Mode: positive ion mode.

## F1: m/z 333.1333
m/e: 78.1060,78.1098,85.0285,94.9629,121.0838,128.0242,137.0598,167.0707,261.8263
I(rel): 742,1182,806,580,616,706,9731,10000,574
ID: Fragment formulas: 167.0707 C9H11O3+, 137.0598 C8H9O2+, 85.0285 C4H5O2+. The ion is C18H21O6+. Eluted at 78 s.

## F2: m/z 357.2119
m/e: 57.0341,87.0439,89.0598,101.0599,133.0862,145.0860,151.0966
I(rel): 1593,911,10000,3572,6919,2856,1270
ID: Likely formula C15H32O9 ([M+H]+, ion C15H33O9+). Likely class: Glycerolipids. Eluted at 114 s.
Possible structures for C15H32O9 [M+H]+ (probability): 1,3-bis[2-[2-(2-hydroxyethoxy)ethoxy]ethoxy]propan-2-ol, OCCOCCOCCOCC(O)COCCOCCOCCO: 16% | not listed: 84%

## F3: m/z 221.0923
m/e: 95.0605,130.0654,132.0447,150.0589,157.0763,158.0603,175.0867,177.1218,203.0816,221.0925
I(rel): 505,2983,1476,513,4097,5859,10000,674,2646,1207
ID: Assigned ions: 203.0816 C11H11N2O2+, 175.0867 C10H11N2O+, 158.0603 C10H8NO+, 157.0763 C10H9N2+, 132.0447 C8H6NO+, 130.0654 C9H8N+. The ion is C11H13N2O3+. Eluted at 23 s.

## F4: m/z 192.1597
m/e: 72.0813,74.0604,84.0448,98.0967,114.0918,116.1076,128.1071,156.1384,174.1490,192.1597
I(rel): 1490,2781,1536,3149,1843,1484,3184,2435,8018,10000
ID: Assigned ions: 174.1490 C9H20NO2+, 128.1071 C7H14NO+, 98.0967 C6H12N+, 74.0604 C3H8NO+. Likely formula C9H21NO3 ([M+H]+, ion C9H22NO3+). Eluted at 21 s.
Possible structures for C9H21NO3 [M+H]+ (probability): Triisopropanolamine, CC(O)CN(CC(C)O)CC(C)O: 25% | not listed: 75%

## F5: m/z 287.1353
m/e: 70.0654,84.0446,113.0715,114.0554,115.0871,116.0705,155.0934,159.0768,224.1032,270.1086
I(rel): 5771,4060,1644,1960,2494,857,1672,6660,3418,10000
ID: Likely formula C11H18N4O5 ([M+H]+, ion C11H19N4O5+). Likely class: Carboxylic acids and derivatives. Eluted at 22 s.
Possible structures for C11H18N4O5 [M+H]+ (probability): NC(=O)NCCCC(NC(=O)C1CCC(=O)N1)C(=O)O (in silico): 17% | not listed: 83%

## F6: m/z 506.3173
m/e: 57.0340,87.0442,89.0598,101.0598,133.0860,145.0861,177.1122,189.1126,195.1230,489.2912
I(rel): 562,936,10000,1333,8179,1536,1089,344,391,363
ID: Fragments: 489.2912 C21H45O12+, 177.1122 C8H17O4+, 133.0860 C6H13O3+, 89.0598 C4H9O2+, 87.0442 C4H7O2+. Level 3: related to the [M+NH4]+ ion of undecaethylene glycol, OCCOCCOCCOCCOCCOCCOCCOCCOCCOCCOCCO, with -CH2 (-14.0157 Da). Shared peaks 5, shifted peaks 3. That gives C21H44O12 ([M+NH4]+). Most simply one CH2 fewer (demethylated form or lower homolog), position undetermined. Treat the relationship as a lead only. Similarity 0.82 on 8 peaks. Eluted at 147 s.

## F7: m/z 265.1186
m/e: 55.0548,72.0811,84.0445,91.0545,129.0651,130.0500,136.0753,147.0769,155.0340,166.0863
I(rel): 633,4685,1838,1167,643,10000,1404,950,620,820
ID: Main product ions: 136.0753 C8H10NO+, 130.0500 C5H8NO3+, 84.0445 C4H6NO+. [M+H]+ of C13H16N2O4. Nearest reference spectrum Phenylacetylglutamine, c1(CC(O)=NC(CCC(=N)O)C(=O)O)ccccc1; the fit is partial, so an isomer is as likely. Class: Carboxylic acids and derivatives. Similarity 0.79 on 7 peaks. Eluted at 108 s.

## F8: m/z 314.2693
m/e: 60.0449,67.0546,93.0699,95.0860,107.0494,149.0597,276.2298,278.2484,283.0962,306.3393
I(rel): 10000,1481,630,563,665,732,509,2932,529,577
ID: Assigned ions: 278.2484 C18H32NO+, 67.0546 C5H7+, 60.0449 C2H6NO+. Likely formula C18H35NO3 ([M+H]+, ion C18H36NO3+). Eluted at 248 s.
Possible structures for C18H35NO3 [M+H]+ (probability): Prosopinine, CCC(=O)CCCCCCCCCC1CCC(O)C(CO)N1: 9% | 12-[5-hydroxy-6-(hydroxymethyl)piperidin-2-yl]dodecan-2-one, CC(=O)CCCCCCCCCCC1CCC(O)C(CO)N1: 7% | 12-[5-hydroxy-6-(hydroxymethyl)piperidin-2-yl]dodecan-6-one, CCCCCC(=O)CCCCCCC1CCC(O)C(CO)N1: 5% | not listed: 79%

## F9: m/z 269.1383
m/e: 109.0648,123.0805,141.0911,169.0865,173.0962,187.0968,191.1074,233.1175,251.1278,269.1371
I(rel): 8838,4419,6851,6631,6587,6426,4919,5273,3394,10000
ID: Main product ions: 233.1175 C14H17O3+, 187.0968 C9H15O4+, 173.0962 C12H13O+, 169.0865 C9H13O3+, 141.0911 C8H13O2+, 109.0648 C7H9O+. The ion is C14H21O5+. Eluted at 142 s.

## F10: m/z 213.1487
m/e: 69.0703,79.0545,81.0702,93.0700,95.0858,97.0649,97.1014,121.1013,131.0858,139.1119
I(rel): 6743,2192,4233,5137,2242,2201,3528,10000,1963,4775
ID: Peaks explained: 121.1013 C9H13+, 93.0700 C7H9+, 69.0703 C5H9+. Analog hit: Allyl hexanoate | C=CCOC(=O)CCCCC | [M+H]+ | delta +56.0262 | +C3H4O. (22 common, 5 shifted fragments) Ion C12H21O3+, neutral C12H20O3. The scaffold is a hypothesis. Eluted at 260 s.

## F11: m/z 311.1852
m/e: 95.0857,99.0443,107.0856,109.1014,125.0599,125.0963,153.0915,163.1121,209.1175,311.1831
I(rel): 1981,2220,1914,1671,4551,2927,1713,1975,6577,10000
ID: Unknown. Eluted at 181 s.

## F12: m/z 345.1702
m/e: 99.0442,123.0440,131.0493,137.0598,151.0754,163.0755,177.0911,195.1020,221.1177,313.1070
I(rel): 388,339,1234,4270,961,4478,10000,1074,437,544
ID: Likely formula C20H24O5 ([M+H]+, ion C20H25O5+). Eluted at 177 s.

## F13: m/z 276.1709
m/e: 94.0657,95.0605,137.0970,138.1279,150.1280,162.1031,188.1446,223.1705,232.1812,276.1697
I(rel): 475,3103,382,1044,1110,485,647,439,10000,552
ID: Main product ions: 232.1812 C14H22N3+, 150.1280 C10H16N+, 138.1279 C9H16N+, 95.0605 C5H7N2+. The ion is C15H22N3O2+. Eluted at 190 s.
Possible structures for C15H21N3O2 [M+H]+ (probability): CCCCCc1cccn1C(Cc1cnc[nH]1)C(=O)O (in silico): 12% | not listed: 88%

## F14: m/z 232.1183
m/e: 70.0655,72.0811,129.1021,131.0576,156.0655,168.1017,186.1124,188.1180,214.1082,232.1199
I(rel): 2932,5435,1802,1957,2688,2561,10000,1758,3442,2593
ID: Peaks explained: 214.1082 C10H16NO4+, 186.1124 C9H16NO3+, 72.0811 C4H10N+. Likely formula C10H17NO5 ([M+H]+, ion C10H18NO5+). Likely class: Carboxylic acids and derivatives. Eluted at 20 s.

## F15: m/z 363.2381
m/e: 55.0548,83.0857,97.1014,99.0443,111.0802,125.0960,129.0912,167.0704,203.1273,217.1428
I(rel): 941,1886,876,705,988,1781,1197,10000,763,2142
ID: Fragment formulas: 217.1428 C11H21O4+, 167.0704 C9H11O3+, 129.0912 C7H13O2+, 125.0960 C8H13O+, 111.0802 C7H11O+, 83.0857 C6H11+. Likely formula C18H34O7 ([M+H]+, ion C18H35O7+). Eluted at 210 s.

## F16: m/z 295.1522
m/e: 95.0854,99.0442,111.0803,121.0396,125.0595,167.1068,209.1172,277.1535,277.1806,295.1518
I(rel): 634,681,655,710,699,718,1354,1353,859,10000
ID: The ion is C14H24NaO5+. This ion alone may not settle the call. Eluted at 195 s.

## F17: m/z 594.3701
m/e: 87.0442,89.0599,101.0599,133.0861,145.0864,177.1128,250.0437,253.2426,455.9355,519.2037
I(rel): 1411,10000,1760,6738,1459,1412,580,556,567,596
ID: Main product ions: 133.0861 C6H13O3+, 101.0599 C5H9O2+, 89.0599 C4H9O2+. Likely formula C25H52O14 ([M+NH4]+, ion C25H56NO14+). Likely class: Glycerolipids. Eluted at 157 s.
Possible structures for C25H52O14 [M+NH4]+ (probability): OCCOCCOCCOCCOCCOCCOCC(O)COCCOCCOCCOCCOCCO (in silico): 7% | OCCOCCOCCOCCOCCOCCOCCOCCOCCOCCOCCOCC(O)CO (in silico): 5% | COC(O)COCCOCCOCCOCCOCCOCCOCCOCCOCCOCCOCCO: 4% | OCCOCCOCCOCCOCCOCCOCCOCC(O)COCCOCCOCCOCCO (in silico): 3% | not listed: 81%

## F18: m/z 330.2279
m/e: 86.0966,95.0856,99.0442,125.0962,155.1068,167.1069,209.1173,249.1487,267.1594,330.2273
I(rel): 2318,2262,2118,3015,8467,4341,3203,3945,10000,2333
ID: Peaks explained: 267.1594 C15H23O4+, 249.1487 C15H21O3+, 167.1069 C10H15O2+, 155.1068 C9H15O2+, 125.0962 C8H13O+, 95.0856 C7H11+. The ion is C17H32NO5+. Eluted at 180 s.

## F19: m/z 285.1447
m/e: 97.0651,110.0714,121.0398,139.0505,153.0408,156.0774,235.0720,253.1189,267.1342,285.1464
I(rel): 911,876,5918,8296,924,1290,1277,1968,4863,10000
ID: Assigned ions: 267.1342 C13H19N2O4+, 253.1189 C12H17N2O4+, 139.0505 C6H7N2O2+, 121.0398 C6H5N2O+. The ion is C13H21N2O5+. Eluted at 27 s.

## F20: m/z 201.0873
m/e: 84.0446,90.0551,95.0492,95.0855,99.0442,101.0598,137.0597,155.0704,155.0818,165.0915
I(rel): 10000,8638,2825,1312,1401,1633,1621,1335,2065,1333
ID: Main product ions: 155.0818 C7H11N2O2+, 101.0598 C5H9O2+, 99.0442 C5H7O2+, 95.0492 C6H7O+, 90.0551 C3H8NO2+, 84.0446 C4H6NO+. The ion is C8H13N2O4+. Likely class: Carboxylic acids and derivatives. Eluted at 23 s.

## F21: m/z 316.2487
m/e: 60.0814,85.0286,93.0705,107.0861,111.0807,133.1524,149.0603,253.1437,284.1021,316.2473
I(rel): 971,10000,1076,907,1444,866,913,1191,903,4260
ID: Main product ions: 149.0603 C9H9O2+, 111.0807 C7H11O+, 107.0861 C8H11+, 93.0705 C7H9+, 85.0286 C4H5O2+, 60.0814 C3H10N+. The ion is C17H34NO4+. Likely class: Fatty Acyls. Eluted at 245 s.

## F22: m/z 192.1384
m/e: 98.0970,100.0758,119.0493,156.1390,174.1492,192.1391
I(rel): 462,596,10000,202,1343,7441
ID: The ion is C12H18NO+. Likely class: Benzene and substituted derivatives. Eluted at 237 s.

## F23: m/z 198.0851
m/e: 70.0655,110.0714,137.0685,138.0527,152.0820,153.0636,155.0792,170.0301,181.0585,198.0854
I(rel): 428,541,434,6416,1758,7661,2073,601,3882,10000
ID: Losses: H3N (ammonia) to 181.0585. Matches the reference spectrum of Citrulline. Formula C6H13N3O3, ion [M+Na]+, structure N=C(O)NCCCC(N)C(=O)O. Regioisomers cannot be ruled out by MS2. Belongs to Organic acids and derivatives / Carboxylic acids and derivatives. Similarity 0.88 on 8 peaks. Eluted at 15 s.

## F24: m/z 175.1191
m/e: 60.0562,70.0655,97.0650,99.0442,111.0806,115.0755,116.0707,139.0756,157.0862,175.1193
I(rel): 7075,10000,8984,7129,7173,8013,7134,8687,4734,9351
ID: Fragments: 116.0707 C5H10NO2+, 70.0655 C4H8N+. Likely formula C6H14N4O2 ([M+H]+, ion C6H15N4O2+). Eluted at 30 s.
Possible structures for C6H14N4O2 [M+H]+ (probability): Arginine, NC(N)=NCCCC(N)C(=O)O: 31% | not listed: 69%

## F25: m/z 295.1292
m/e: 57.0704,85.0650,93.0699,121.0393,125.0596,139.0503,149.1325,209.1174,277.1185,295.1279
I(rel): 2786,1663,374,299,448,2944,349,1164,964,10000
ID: Fragments: 139.0503 C6H7N2O2+, 85.0650 C5H9O+, 57.0704 C4H9+. Likely formula C14H18N2O5 ([M+H]+, ion C14H19N2O5+). Eluted at 146 s.

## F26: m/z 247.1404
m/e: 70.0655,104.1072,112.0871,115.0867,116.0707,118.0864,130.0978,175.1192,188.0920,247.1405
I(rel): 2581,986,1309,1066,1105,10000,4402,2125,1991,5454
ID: Fragment formulas: 188.0920 C8H14NO4+, 175.1192 C6H15N4O2+, 130.0978 C5H12N3O+, 118.0864 C5H12NO2+, 112.0871 C5H10N3+, 70.0655 C4H8N+. Likely formula C9H18N4O4 ([M+H]+, ion C9H19N4O4+). Likely class: Carboxylic acids and derivatives. Eluted at 17 s.
Possible structures for C9H18N4O4 [M+H]+ (probability): CC(O)C(=O)NC(CCCNC(=N)N)C(=O)O (in silico): 13% | not listed: 87%

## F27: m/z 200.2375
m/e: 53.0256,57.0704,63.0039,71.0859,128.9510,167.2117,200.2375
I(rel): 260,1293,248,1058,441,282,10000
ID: Fragment formulas: 71.0859 C5H11+, 57.0704 C4H9+. The ion is C13H30N+. Likely class: Organonitrogen compounds. Eluted at 273 s.

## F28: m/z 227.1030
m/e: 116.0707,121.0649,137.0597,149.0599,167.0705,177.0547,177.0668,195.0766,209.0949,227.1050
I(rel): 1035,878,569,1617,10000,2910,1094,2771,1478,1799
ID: Fragment formulas: 195.0766 C9H11N2O3+, 167.0705 C9H11O3+. Likely formula C10H14N2O4 ([M+H]+, ion C10H15N2O4+). Likely class: Carboxylic acids and derivatives. Eluted at 22 s.

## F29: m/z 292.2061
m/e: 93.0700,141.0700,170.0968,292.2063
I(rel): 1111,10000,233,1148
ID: Fragment formulas: 141.0700 C11H9+, 93.0700 C7H9+. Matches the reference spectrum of Terbinafine. Formula C21H25N, ion [M+H]+, structure CN(CC=CC#CC(C)(C)C)Cc1cccc2ccccc12. Compound class: Benzenoids / Naphthalenes. Eluted at 254 s.

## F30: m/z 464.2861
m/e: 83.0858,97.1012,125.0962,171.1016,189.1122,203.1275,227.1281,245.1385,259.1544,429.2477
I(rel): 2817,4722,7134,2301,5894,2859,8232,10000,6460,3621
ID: Main product ions: 259.1544 C13H23O5+, 245.1385 C12H21O5+, 227.1281 C12H19O4+, 125.0962 C8H13O+. Likely formula C22H38O9 ([M+NH4]+, ion C22H42NO9+). Eluted at 268 s.
Possible structures for C22H38O9 [M+NH4]+ (probability): COC(=O)CCCCCCCC(=O)OCC(O)COC(=O)CCCCCCCC(=O)O (in silico): 5% | COC(=O)CCCCCCCC(=O)OC(CO)COC(=O)CCCCCCCC(=O)O (in silico): 4% | COC(=O)CCCCCCCC(=O)OCC(CO)OC(=O)CCCCCCCC(=O)O (in silico): 4% | not listed: 87%

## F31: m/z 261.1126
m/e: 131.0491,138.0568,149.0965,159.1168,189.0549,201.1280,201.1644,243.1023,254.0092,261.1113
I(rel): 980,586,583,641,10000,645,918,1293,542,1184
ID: Main product ions: 243.1023 C15H15O3+, 189.0549 C11H9O3+, 159.1168 C12H15+, 131.0491 C9H7O+. The ion is C15H17O4+. Likely class: Coumarins and derivatives. Eluted at 245 s.

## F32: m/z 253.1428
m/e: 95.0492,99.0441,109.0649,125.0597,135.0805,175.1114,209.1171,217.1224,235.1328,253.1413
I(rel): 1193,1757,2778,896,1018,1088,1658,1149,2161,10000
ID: No annotation. Eluted at 172 s.

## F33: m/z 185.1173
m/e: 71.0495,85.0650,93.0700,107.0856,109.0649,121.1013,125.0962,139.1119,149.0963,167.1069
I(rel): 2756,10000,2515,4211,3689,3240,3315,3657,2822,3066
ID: Main product ions: 109.0649 C7H9O+, 107.0856 C8H11+, 85.0650 C5H9O+. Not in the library, but it fragments like 6-[(2Z)-pent-2-en-1-yl]oxan-2-one (CCC=CCC1CCCC(=O)O1) offset by +15.9949 = +O. 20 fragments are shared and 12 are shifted. Likely C10H16O3, observed as [M+H]+. The link is tentative. Eluted at 169 s.

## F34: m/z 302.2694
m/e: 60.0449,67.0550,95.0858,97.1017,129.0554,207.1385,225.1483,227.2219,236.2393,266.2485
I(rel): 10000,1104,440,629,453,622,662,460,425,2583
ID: Fragment formulas: 266.2485 C17H32NO+, 60.0449 C2H6NO+. Likely formula C17H35NO3 ([M+H]+, ion C17H36NO3+). Eluted at 251 s.
Possible structures for C17H35NO3 [M+H]+ (probability): 2-dodecyl-5-(hydroxymethyl)pyrrolidine-3,4-diol, CCCCCCCCCCCCC1NC(CO)C(O)C1O: 8% | CCC(O)CCCCCCCCC1CCC(O)C(CO)N1 (in silico): 7% | 2-(hydroxymethyl)-6-undecylpiperidine-3,4-diol, CCCCCCCCCCCC1CC(O)C(O)C(CO)N1: 4% | not listed: 81%

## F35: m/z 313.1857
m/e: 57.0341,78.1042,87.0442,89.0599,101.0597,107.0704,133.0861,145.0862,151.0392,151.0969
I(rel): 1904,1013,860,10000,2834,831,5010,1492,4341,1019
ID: Assigned ions: 151.0392 C8H7O3+, 133.0861 C6H13O3+, 89.0599 C4H9O2+. Likely formula C13H28O8 ([M+H]+, ion C13H29O8+). Likely class: Glycerolipids. Eluted at 71 s.
Possible structures for C13H28O8 [M+H]+ (probability): OCCOCCOCCOCC(O)COCCOCCO (in silico): 13% | OCCOCCOCCOCC(CO)OCCOCCO: 8% | OCCOCCOCC(COCCO)OCCOCCO: 4% | pentaerythritol ethoxylate (3/4 EO/OH), OCCOCC(COCCO)(COCCO)COCCO: 3% | not listed: 72%

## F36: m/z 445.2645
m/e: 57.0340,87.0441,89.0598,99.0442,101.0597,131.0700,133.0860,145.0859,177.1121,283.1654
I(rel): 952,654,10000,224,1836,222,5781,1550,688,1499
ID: Assigned ions: 133.0860 C6H13O3+, 89.0598 C4H9O2+. Likely formula C19H40O11 ([M+H]+, ion C19H41O11+). Likely class: Glycerolipids. Eluted at 141 s.

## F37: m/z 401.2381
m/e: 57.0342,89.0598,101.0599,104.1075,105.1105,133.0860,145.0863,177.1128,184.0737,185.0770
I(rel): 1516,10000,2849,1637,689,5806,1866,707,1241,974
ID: Peaks explained: 177.1128 C8H17O4+, 145.0863 C7H13O3+, 133.0860 C6H13O3+, 101.0599 C5H9O2+, 89.0598 C4H9O2+, 57.0342 C3H5O+. Likely formula C17H36O10 ([M+H]+, ion C17H37O10+). Eluted at 130 s.
Possible structures for C17H36O10 [M+H]+ (probability): OCCOCCOCCOCCOCC(O)COCCOCCOCCO (in silico): 8% | OCCOCCOCCOCCOCC(CO)OCCOCCOCCO (in silico): 3% | not listed: 89%

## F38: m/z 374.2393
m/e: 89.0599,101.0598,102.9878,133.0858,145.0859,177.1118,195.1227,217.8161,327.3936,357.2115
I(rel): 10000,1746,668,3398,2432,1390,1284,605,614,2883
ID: Assigned ions: 357.2115 C15H33O9+, 145.0859 C7H13O3+, 133.0858 C6H13O3+, 89.0599 C4H9O2+. Likely formula C15H32O9 ([M+NH4]+, ion C15H36NO9+). Likely class: Glycerolipids. Eluted at 127 s.
Possible structures for C15H32O9 [M+NH4]+ (probability): 1,3-bis[2-[2-(2-hydroxyethoxy)ethoxy]ethoxy]propan-2-ol, OCCOCCOCCOCC(O)COCCOCCOCCO: 32% | OCCOCCOCC(COCCOCCO)OCCOCCO: 7% | OCCOCCOCCOCCOCCOCCOCC(O)CO: 4% | not listed: 57%

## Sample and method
Organism: Homo sapiens
Mass spectrometer: Q Exactive
Study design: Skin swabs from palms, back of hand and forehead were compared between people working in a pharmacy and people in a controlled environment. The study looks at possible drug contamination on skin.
Material: skin swab
Study: Pharm vs Control Skin study
